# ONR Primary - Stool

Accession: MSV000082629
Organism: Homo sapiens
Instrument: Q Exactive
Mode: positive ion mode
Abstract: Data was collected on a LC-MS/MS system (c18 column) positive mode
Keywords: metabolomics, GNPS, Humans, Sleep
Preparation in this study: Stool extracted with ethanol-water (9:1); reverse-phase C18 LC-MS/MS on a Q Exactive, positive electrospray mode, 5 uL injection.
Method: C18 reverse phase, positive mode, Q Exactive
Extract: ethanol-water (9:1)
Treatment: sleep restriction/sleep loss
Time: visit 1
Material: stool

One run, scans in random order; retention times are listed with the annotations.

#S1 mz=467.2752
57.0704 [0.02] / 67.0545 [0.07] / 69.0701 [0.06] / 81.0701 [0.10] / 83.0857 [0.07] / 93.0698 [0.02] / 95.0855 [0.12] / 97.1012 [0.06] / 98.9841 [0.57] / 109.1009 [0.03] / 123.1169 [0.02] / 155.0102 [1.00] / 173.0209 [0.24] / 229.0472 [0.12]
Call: The ion is C22H44O8P+. (p = 0.99). Observed at 6.1 min.
Assigned peaks: 229.0472 C6H14O7P+; 173.0209 C3H10O6P+; 155.0102 C3H8O5P+; 98.9841 H4O4P+; 97.1012 C7H13+; 95.0855 C7H11+; 83.0857 C6H11+; 81.0701 C6H9+; 69.0701 C5H9+; 67.0545 C5H7+

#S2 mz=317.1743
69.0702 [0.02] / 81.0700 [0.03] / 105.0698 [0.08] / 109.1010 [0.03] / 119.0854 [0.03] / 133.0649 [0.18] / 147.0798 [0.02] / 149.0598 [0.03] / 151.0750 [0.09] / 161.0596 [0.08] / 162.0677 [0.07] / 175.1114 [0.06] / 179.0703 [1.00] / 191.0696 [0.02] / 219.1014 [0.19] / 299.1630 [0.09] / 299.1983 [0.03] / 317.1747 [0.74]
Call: The ion is C19H25O4+. (p = 0.99). Observed at 5.3 min.
Assigned peaks: 317.1747 precursor; 299.1630 C19H23O3+ (H2O lost); 219.1014 C13H15O3+ (C6H10O lost); 179.0703 C10H11O3+; 175.1114 C12H15O+; 161.0596 C10H9O2+; 151.0750 C9H11O2+; 133.0649 C9H9O+; 105.0698 C8H9+

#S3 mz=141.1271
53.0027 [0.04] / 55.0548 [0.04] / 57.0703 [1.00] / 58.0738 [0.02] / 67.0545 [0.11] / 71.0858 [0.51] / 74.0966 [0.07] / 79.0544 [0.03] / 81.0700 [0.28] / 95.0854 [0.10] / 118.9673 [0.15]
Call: The ion is C9H17O+. (p = 1.00). Observed at 7.2 min.
Assigned peaks: 95.0854 C7H11+ (C2H6O lost); 81.0700 C6H9+ (C3H8O lost); 71.0858 C5H11+ (C4H6O lost); 67.0545 C5H7+ (C4H10O lost); 57.0703 C4H9+ (C5H8O lost); 55.0548 C4H7+ (C5H10O lost)

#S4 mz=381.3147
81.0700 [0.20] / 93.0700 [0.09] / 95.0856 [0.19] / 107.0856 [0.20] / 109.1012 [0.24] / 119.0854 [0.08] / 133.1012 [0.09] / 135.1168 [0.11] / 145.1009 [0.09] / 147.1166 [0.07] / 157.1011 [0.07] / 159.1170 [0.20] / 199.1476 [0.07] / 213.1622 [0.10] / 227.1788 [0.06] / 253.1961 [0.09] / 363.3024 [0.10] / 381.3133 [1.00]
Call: The ion is C27H41O+. (p = 1.00). Observed at 5.0 min.
Assigned peaks: 381.3133 precursor; 227.1788 C17H23+; 199.1476 C15H19+; 159.1170 C12H15+; 157.1011 C12H13+; 147.1166 C11H15+; 145.1009 C11H13+; 135.1168 C10H15+; 133.1012 C10H13+; 119.0854 C9H11+; 109.1012 C8H13+; 107.0856 C8H11+; 95.0856 C7H11+; 93.0700 C7H9+; 81.0700 C6H9+

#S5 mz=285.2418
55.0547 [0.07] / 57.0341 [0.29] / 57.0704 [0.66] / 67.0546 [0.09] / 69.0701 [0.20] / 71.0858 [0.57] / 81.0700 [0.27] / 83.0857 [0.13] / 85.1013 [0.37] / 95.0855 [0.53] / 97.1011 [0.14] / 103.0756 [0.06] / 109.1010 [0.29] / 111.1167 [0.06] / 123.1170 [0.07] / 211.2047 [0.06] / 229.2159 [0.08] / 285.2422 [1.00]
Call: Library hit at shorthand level: MG 14:0 | C17H34O4 | [M+H-H2O]+. Observed at 5.5 min.
Assigned peaks: 285.2422 precursor; 229.2159 C14H29O2+ (C3H4O lost); 211.2047 C14H27O+ (C3H6O2 lost); 123.1170 C9H15+; 111.1167 C8H15+; 109.1010 C8H13+; 103.0756 C5H11O2+; 97.1011 C7H13+; 95.0855 C7H11+; 85.1013 C6H13+; 83.0857 C6H11+; 81.0700 C6H9+; 71.0858 C5H11+; 69.0701 C5H9+; 67.0546 C5H7+; 57.0704 C4H9+; 57.0341 C3H5O+; 55.0547 C4H7+

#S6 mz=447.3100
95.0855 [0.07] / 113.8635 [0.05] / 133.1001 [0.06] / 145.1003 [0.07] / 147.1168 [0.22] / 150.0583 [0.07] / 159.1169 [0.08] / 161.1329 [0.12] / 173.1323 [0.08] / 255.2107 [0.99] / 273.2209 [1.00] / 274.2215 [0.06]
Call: Likely formula C27H42O5 ([M+H]+, ion C27H43O5+). Class: Steroids and steroid derivatives. (p = 0.97). Observed at 6.6 min.
Ranked candidates for C27H42O5 [M+H]+: 0.30 CC1COC2(OC3CC4C5CCC6CC(O)CCC6(C)C5CCC4(C)C3C2C)C(O)C1=O; 0.04 CC1C2C(CC3C4CCC5CC(O)CCC5(C)C4CCC32C)OC12CCC(C(=O)O)CO2 (in silico); 0.66 something else
Assigned peaks: 273.2209 C19H29O+; 255.2107 C19H27+; 173.1323 C13H17+; 161.1329 C12H17+; 159.1169 C12H15+; 147.1168 C11H15+; 145.1003 C11H13+; 133.1001 C10H13+; 95.0855 C7H11+

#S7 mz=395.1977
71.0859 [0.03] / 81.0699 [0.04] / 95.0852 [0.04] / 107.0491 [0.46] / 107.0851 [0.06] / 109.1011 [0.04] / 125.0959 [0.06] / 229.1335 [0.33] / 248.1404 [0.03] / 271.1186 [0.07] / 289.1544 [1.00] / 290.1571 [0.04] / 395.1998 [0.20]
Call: Likely formula C23H26N2O4 ([M+H]+, ion C23H27N2O4+). (p = 0.95). Observed at 4.7 min.
Assigned peaks: 395.1998 precursor; 289.1544 C16H21N2O3+; 229.1335 C14H17N2O+; 125.0959 C8H13O+; 107.0851 C8H11+; 107.0491 C7H7O+

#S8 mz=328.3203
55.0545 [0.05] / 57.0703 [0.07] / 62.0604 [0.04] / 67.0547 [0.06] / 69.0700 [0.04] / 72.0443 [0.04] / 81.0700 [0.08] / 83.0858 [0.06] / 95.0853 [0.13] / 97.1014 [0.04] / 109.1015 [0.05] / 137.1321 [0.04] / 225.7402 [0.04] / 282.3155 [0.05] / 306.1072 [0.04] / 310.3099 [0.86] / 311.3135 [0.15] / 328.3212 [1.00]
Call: Likely formula C20H41NO2 ([M+H]+, ion C20H42NO2+). (p = 0.74). Observed at 6.7 min.
Assigned peaks: 328.3212 precursor; 310.3099 C20H40NO+ (H2O lost); 282.3155 C19H40N+ (CH2O2 lost); 137.1321 C10H17+; 109.1015 C8H13+; 97.1014 C7H13+; 95.0853 C7H11+; 83.0858 C6H11+; 81.0700 C6H9+; 72.0443 C3H6NO+; 69.0700 C5H9+; 67.0547 C5H7+; 62.0604 C2H8NO+; 57.0703 C4H9+; 55.0545 C4H7+

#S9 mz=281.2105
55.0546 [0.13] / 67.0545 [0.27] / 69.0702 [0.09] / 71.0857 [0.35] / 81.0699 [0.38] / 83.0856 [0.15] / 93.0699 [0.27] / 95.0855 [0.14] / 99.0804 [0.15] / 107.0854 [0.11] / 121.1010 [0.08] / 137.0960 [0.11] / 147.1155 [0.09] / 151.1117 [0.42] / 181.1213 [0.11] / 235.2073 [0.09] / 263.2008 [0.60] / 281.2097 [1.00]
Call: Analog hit: 8-hydroxy-8-(3-octyloxiran-2-yl)octanoic acid | CCCCCCCCC1OC1C(O)CCCCCCC(=O)O | [M+H-2H2O]+ | delta +1.9793 | +O -CH2. Ion formula C17H29O3+. Treat the relationship as a lead only. Observed at 6.6 min.
Assigned peaks: 281.2097 precursor; 263.2008 C17H27O2+ (H2O lost); 181.1213 C11H17O2+; 151.1117 C10H15O+; 137.0960 C9H13O+; 121.1010 C9H13+; 107.0854 C8H11+; 99.0804 C6H11O+; 95.0855 C7H11+; 93.0699 C7H9+; 83.0856 C6H11+; 81.0699 C6H9+; 71.0857 C5H11+; 69.0702 C5H9+; 67.0545 C5H7+; 55.0546 C4H7+

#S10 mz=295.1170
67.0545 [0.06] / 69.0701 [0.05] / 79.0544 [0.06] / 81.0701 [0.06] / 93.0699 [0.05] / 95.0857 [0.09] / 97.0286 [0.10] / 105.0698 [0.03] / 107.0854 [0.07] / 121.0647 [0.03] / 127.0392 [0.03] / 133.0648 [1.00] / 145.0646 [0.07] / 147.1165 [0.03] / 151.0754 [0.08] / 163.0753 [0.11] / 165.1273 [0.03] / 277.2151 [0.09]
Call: The ion is C15H19O6+. (p = 1.00). Observed at 5.6 min.
Assigned peaks: 163.0753 C10H11O2+; 151.0754 C9H11O2+; 145.0646 C10H9O+; 133.0648 C9H9O+; 107.0854 C8H11+; 97.0286 C5H5O2+; 95.0857 C7H11+; 93.0699 C7H9+; 81.0701 C6H9+; 79.0544 C6H7+; 69.0701 C5H9+; 67.0545 C5H7+

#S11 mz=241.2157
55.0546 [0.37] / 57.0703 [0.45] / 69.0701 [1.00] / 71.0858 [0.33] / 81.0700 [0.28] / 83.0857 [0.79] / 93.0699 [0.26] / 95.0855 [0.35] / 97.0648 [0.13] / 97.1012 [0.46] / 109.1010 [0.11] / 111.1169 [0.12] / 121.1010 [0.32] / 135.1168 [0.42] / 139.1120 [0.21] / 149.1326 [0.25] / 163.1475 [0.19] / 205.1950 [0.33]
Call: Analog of FA 14:1; mass difference +14.0157, +CH2. Formula C15H28O2, [M+H]+. Reads as one more CH2 (methylated form or homolog). The scaffold is a hypothesis. Observed at 7.0 min.
Assigned peaks: 205.1950 C15H25+ (2 H2O lost); 163.1475 C12H19+ (C3H10O2 lost); 139.1120 C9H15O+; 121.1010 C9H13+; 111.1169 C8H15+; 109.1010 C8H13+; 97.1012 C7H13+; 97.0648 C6H9O+; 95.0855 C7H11+; 93.0699 C7H9+; 83.0857 C6H11+; 81.0700 C6H9+; 71.0858 C5H11+; 69.0701 C5H9+; 57.0703 C4H9+; 55.0546 C4H7+

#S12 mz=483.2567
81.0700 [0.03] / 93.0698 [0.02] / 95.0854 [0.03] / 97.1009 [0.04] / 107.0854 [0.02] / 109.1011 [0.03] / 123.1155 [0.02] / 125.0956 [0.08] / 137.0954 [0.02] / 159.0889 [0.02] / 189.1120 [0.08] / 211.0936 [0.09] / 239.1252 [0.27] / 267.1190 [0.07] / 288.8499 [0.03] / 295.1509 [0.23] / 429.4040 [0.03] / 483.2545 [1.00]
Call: Likely formula C23H40O9 ([M+Na]+, ion C23H40NaO9+). (p = 0.95). Observed at 5.5 min.
Ranked candidates for C23H40O9 [M+Na]+: 0.07 CCOC(=O)CCCCCCCC(=O)OCC(CO)OC(=O)CCCCCCCC(=O)O (in silico); 0.03 CCOC(=O)CCCCCCCC(=O)OCC(O)COC(=O)CCCCCCCC(=O)O (in silico); 0.90 something else
Assigned peaks: 483.2545 precursor; 295.1509 C14H24NaO5+; 239.1252 C11H20NaO4+; 211.0936 C9H16NaO4+; 189.1120 C9H17O4+; 137.0954 C9H13O+; 125.0956 C8H13O+; 109.1011 C8H13+; 107.0854 C8H11+; 97.1009 C7H13+; 95.0854 C7H11+; 93.0698 C7H9+; 81.0700 C6H9+

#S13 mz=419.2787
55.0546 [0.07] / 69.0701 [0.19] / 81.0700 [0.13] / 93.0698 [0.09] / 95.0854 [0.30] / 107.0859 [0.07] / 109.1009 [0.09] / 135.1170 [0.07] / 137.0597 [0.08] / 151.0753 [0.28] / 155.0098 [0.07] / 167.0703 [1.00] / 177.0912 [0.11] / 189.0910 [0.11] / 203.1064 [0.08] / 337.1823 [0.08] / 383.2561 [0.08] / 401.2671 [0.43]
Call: The ion is C25H39O5+. (p = 0.99). Observed at 7.0 min.
Assigned peaks: 401.2671 C25H37O4+ (H2O lost); 203.1064 C13H15O2+; 189.0910 C12H13O2+; 177.0912 C11H13O2+; 167.0703 C9H11O3+; 151.0753 C9H11O2+; 137.0597 C8H9O2+; 135.1170 C10H15+; 109.1009 C8H13+; 107.0859 C8H11+; 95.0854 C7H11+; 93.0698 C7H9+; 81.0700 C6H9+; 69.0701 C5H9+; 55.0546 C4H7+

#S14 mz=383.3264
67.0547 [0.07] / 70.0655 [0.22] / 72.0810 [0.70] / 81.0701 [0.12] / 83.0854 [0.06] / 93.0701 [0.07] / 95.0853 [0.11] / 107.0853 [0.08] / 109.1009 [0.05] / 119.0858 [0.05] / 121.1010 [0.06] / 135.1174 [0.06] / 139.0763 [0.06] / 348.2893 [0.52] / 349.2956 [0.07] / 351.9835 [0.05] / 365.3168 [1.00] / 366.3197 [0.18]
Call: Likely formula C22H42N2O3 ([M+H]+, ion C22H43N2O3+). (p = 0.96). Observed at 4.6 min.
Assigned peaks: 365.3168 C22H41N2O2+ (H2O lost); 348.2893 C22H38NO2+ (H2O + NH3 lost); 135.1174 C10H15+; 121.1010 C9H13+; 119.0858 C9H11+; 109.1009 C8H13+; 107.0853 C8H11+; 95.0853 C7H11+; 93.0701 C7H9+; 83.0854 C6H11+; 81.0701 C6H9+; 72.0810 C4H10N+; 70.0655 C4H8N+; 67.0547 C5H7+

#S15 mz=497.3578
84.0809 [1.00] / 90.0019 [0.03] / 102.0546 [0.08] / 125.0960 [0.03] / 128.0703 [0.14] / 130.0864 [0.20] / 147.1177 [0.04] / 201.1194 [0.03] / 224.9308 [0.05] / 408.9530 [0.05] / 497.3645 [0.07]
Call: The ion is C27H49N2O6+. (p = 0.98). Observed at 5.9 min.
Assigned peaks: 147.1177 C11H15+; 130.0864 C6H12NO2+; 128.0703 C6H10NO2+; 102.0546 C4H8NO2+; 84.0809 C5H10N+

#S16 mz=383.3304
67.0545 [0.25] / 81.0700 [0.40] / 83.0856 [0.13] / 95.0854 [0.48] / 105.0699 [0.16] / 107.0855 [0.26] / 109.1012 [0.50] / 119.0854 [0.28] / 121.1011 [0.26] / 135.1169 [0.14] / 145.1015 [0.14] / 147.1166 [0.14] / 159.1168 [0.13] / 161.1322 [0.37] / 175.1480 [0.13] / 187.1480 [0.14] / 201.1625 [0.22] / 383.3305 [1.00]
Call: The ion is C27H43O+. (p = 1.00). Observed at 5.6 min.
Assigned peaks: 383.3305 precursor; 187.1480 C14H19+; 175.1480 C13H19+; 161.1322 C12H17+; 159.1168 C12H15+; 147.1166 C11H15+; 145.1015 C11H13+; 135.1169 C10H15+; 121.1011 C9H13+; 119.0854 C9H11+; 109.1012 C8H13+; 107.0855 C8H11+; 105.0699 C8H9+; 95.0854 C7H11+; 83.0856 C6H11+; 81.0700 C6H9+; 67.0545 C5H7+

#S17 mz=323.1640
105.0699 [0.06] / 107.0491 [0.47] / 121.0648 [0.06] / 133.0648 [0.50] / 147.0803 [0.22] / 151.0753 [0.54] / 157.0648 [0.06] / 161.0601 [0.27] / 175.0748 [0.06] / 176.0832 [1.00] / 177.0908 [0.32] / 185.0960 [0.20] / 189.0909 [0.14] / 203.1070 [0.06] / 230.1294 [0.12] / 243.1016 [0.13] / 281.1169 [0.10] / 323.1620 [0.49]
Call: Level 4: C21H23O3+. Observed at 5.6 min.
Assigned peaks: 323.1620 precursor; 281.1169 C18H17O3+ (C3H6 lost); 243.1016 C15H15O3+ (C6H8 lost); 230.1294 C15H18O2+•; 203.1070 C13H15O2+; 189.0909 C12H13O2+; 185.0960 C13H13O+; 177.0908 C11H13O2+; 176.0832 C11H12O2+•; 175.0748 C11H11O2+; 161.0601 C10H9O2+; 157.0648 C11H9O+; 151.0753 C9H11O2+; 147.0803 C10H11O+; 133.0648 C9H9O+; 121.0648 C8H9O+; 107.0491 C7H7O+; 105.0699 C8H9+

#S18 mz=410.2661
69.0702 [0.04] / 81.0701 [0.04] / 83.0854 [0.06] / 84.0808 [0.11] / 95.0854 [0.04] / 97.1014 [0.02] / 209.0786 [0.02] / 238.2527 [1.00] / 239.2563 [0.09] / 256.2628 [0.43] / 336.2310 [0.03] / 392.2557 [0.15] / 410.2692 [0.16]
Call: Lipid LPE O-14:1 (C19H40NO6P, [M+H]+); chains and positions are not fixed. (p = 0.94). Observed at 5.7 min.
Assigned peaks: 410.2692 precursor; 392.2557 C19H39NO5P+ (H2O lost); 256.2628 C16H34NO+; 238.2527 C16H32N+; 84.0808 C5H10N+; 83.0854 C6H11+; 69.0702 C5H9+

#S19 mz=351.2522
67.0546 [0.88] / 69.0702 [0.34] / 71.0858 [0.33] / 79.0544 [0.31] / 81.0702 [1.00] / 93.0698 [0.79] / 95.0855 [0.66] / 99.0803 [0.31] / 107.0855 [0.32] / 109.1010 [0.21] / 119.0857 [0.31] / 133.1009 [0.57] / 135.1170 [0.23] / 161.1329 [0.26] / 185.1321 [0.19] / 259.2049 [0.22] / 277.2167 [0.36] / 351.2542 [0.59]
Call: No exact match. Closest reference: Prostaglandin H1, CCCCCC(O)C=CC1C2CC(OO2)C1CCCCCCC(=O)O ([M+H-H2O]+ 337.2373), shifted by +14.0157 (+CH2). That gives C21H35O4+. The link is tentative. Observed at 5.2 min.
Assigned peaks: 351.2542 precursor; 161.1329 C12H17+; 135.1170 C10H15+; 133.1009 C10H13+; 119.0857 C9H11+; 109.1010 C8H13+; 107.0855 C8H11+; 99.0803 C6H11O+; 95.0855 C7H11+; 93.0698 C7H9+; 81.0702 C6H9+; 79.0544 C6H7+; 71.0858 C5H11+; 69.0702 C5H9+; 67.0546 C5H7+

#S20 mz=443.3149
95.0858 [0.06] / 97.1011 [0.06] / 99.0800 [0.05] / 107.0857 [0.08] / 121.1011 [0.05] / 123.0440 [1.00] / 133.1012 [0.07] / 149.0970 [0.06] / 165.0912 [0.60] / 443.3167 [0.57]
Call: The ion is C28H43O4+. (p = 0.99). Observed at 6.7 min.
Assigned peaks: 443.3167 precursor; 165.0912 C10H13O2+; 133.1012 C10H13+; 123.0440 C7H7O2+; 121.1011 C9H13+; 107.0857 C8H11+; 99.0800 C6H11O+; 97.1011 C7H13+; 95.0858 C7H11+

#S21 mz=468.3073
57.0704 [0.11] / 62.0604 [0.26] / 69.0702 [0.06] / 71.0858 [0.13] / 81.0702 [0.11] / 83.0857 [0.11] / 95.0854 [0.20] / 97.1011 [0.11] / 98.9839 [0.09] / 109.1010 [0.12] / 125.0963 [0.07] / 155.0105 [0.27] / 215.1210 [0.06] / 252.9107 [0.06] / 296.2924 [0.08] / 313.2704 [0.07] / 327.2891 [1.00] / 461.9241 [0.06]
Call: lysophosphatidylethanolamine; LPE 17:0; C22H46NO7P; [M+H]+. Branching and the place of the chain on the backbone are not determined. Observed at 6.4 min.
Assigned peaks: 327.2891 C20H39O3+; 155.0105 C3H8O5P+; 125.0963 C8H13O+; 109.1010 C8H13+; 98.9839 H4O4P+; 97.1011 C7H13+; 95.0854 C7H11+; 83.0857 C6H11+; 81.0702 C6H9+; 71.0858 C5H11+; 69.0702 C5H9+; 62.0604 C2H8NO+; 57.0704 C4H9+

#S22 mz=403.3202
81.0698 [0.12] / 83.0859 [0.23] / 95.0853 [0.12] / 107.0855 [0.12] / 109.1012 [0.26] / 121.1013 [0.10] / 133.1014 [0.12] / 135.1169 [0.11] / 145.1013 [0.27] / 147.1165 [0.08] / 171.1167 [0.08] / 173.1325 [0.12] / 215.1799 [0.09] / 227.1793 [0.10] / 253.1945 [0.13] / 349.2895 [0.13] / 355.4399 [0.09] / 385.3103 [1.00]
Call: The ion is C26H43O3+. (p = 1.00). Observed at 4.8 min.
Assigned peaks: 385.3103 C26H41O2+ (H2O lost); 349.2895 C26H37+ (3 H2O lost); 227.1793 C17H23+; 215.1799 C16H23+; 173.1325 C13H17+; 171.1167 C13H15+; 147.1165 C11H15+; 145.1013 C11H13+; 135.1169 C10H15+; 133.1014 C10H13+; 121.1013 C9H13+; 109.1012 C8H13+; 107.0855 C8H11+; 95.0853 C7H11+; 83.0859 C6H11+; 81.0698 C6H9+

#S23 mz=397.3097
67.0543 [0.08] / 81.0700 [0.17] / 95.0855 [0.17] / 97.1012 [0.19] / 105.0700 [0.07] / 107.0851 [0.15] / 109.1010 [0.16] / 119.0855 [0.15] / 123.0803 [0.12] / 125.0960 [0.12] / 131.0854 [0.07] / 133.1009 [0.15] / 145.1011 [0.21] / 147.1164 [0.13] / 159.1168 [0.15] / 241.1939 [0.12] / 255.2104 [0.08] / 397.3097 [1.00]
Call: The ion is C27H41O2+. (p = 1.00). Observed at 5.8 min.
Ranked candidates: 0.22 3beta,7alpha-Dihydroxy-5-cholestenoate, CC(CCCC(C)C1CCC2C3C(O)C=C4CC(O)CCC4(C)C3CCC12C)C(=O)O as [M+H-2H2O]+; 0.04 CC(CCCC(C)C1CCC2C3C=CC4=CC(O)CCC4(C)C3CCC12C)C(=O)O as [M+H-H2O]+; 0.04 3beta,4beta-dihydroxycholest-5-en-26-oate, CC(CCCC(C)C1CCC2C3CC=C4C(O)C(O)CCC4(C)C3CCC12C)C(=O)O as [M+H-2H2O]+; 0.70 something else
Assigned peaks: 397.3097 precursor; 255.2104 C19H27+; 159.1168 C12H15+; 147.1164 C11H15+; 145.1011 C11H13+; 133.1009 C10H13+; 131.0854 C10H11+; 125.0960 C8H13O+; 123.0803 C8H11O+; 119.0855 C9H11+; 109.1010 C8H13+; 107.0851 C8H11+; 105.0700 C8H9+; 97.1012 C7H13+; 95.0855 C7H11+; 81.0700 C6H9+; 67.0543 C5H7+

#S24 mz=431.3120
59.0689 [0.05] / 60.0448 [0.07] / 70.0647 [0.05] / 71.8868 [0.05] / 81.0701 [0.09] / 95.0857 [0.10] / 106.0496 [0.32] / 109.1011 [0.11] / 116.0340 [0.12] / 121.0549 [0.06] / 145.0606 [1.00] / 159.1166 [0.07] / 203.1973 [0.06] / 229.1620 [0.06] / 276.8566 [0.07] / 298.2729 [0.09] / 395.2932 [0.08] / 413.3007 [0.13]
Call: Likely formula C22H42N2O6 ([M+H]+, ion C22H43N2O6+). (p = 0.94). Observed at 6.3 min.
Ranked candidates for C22H42N2O6 [M+H]+: 0.30 N-3-hydroxy-13-methyl-hexadecanoyl glycyl-serine, CC(C)CCCCCCCCCCCC(O)CC(=O)NCC(=O)NC(CO)C(=O)O; 0.09 CCCCCCCCCCCCCCC(O)CC(=O)NCC(=O)NC(CO)C(=O)O (in silico); 0.03 CCCC(C)CCCCCCCCCC(O)CC(=O)NCC(=O)NC(CO)C(=O)O; 0.58 something else
Assigned peaks: 413.3007 C22H41N2O5+ (H2O lost); 298.2729 C18H36NO2+; 159.1166 C12H15+; 145.0606 C5H9N2O3+; 116.0340 C4H6NO3+; 109.1011 C8H13+; 106.0496 C3H8NO3+; 95.0857 C7H11+; 81.0701 C6H9+; 70.0647 C4H8N+; 60.0448 C2H6NO+

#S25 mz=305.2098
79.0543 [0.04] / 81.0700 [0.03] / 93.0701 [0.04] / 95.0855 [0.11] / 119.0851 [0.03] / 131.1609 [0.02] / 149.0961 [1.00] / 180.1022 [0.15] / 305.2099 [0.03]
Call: The ion is C19H29O3+. (p = 0.98). Observed at 6.7 min.
Assigned peaks: 305.2099 precursor; 149.0961 C10H13O+; 95.0855 C7H11+; 93.0701 C7H9+

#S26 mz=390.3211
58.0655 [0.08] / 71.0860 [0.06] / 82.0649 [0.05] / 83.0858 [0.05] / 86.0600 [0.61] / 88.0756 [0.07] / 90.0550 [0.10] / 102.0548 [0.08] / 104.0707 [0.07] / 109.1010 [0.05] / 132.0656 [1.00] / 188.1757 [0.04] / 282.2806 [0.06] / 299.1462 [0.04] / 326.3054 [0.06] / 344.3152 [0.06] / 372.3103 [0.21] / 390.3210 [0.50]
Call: Likely formula C21H43NO5 ([M+H]+, ion C21H44NO5+). (p = 0.96). Observed at 5.8 min.
Ranked candidates for C21H43NO5 [M+H]+: 0.18 CCCCCCCCCCCCCCC(O)C(O)C(CO)NC(C)C(=O)O (in silico); 0.82 something else
Assigned peaks: 390.3210 precursor; 372.3103 C21H42NO4+ (H2O lost); 344.3152 C20H42NO3+ (CH2O2 lost); 326.3054 C20H40NO2+ (CH2O2 + H2O lost); 132.0656 C5H10NO3+; 109.1010 C8H13+; 104.0707 C4H10NO2+; 102.0548 C4H8NO2+; 90.0550 C3H8NO2+; 88.0756 C4H10NO+; 86.0600 C4H8NO+; 83.0858 C6H11+; 82.0649 C5H8N+; 71.0860 C5H11+; 58.0655 C3H8N+

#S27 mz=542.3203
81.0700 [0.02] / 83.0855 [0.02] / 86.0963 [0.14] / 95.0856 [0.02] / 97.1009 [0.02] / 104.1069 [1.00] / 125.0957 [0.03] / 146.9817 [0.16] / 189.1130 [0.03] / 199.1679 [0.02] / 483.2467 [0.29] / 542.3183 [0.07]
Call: Likely formula C26H50NO7P ([M+Na]+, ion C26H50NNaO7P+). (p = 0.98). Observed at 6.0 min.
Assigned peaks: 542.3183 precursor; 483.2467 C23H41NaO7P+ (C3H9N lost); 146.9817 C2H5NaO4P+; 104.1069 C5H14NO+; 86.0963 C5H12N+

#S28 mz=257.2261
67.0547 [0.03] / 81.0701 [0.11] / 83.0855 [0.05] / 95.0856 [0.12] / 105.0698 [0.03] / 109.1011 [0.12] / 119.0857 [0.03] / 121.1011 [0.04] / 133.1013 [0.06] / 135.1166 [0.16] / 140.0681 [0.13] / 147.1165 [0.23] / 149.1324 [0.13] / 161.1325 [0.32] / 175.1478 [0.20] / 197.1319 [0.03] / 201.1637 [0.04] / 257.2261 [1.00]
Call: The ion is C19H29+. (p = 1.00). Observed at 5.2 min.
Ranked candidates: 0.12 Androstane-3,17-diol, CC12CCC3C(CCC4CC(O)CCC43C)C1CCC2O as [M+H-2H2O]+; 0.09 CC12CCCC1C1CC=C3CC(O)CCC3(C)C1CC2 as [M+H-H2O]+; 0.09 CC12CCCC=C1CCC1C2CCC2(C)C(O)CCC12 as [M+H-H2O]+; 0.70 something else
Assigned peaks: 257.2261 precursor; 201.1637 C15H21+ (C4H8 lost); 175.1478 C13H19+ (C6H10 lost); 161.1325 C12H17+ (C7H12 lost); 149.1324 C11H17+; 147.1165 C11H15+; 135.1166 C10H15+; 133.1013 C10H13+; 121.1011 C9H13+; 119.0857 C9H11+; 109.1011 C8H13+; 105.0698 C8H9+; 95.0856 C7H11+; 83.0855 C6H11+; 81.0701 C6H9+; 67.0547 C5H7+

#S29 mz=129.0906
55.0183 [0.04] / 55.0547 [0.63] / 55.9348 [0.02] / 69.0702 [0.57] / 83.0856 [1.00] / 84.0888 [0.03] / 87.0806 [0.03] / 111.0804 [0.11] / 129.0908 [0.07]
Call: Likely formula C7H12O2 ([M+H]+, ion C7H13O2+). (p = 0.94). Observed at 7.0 min.
Ranked candidates for C7H12O2 [M+H]+: 0.04 CCC1CCCC(=O)O1; 0.04 4-butan-2-yloxetan-2-one, CCC(C)C1CC(=O)O1; 0.04 CC1CCC(=O)OC1C; 0.88 something else
Assigned peaks: 129.0908 precursor; 111.0804 C7H11O+ (H2O lost); 83.0856 C6H11+ (CH2O2 lost); 69.0702 C5H9+ (C2H4O2 lost); 55.0547 C4H7+ (C3H6O2 lost)
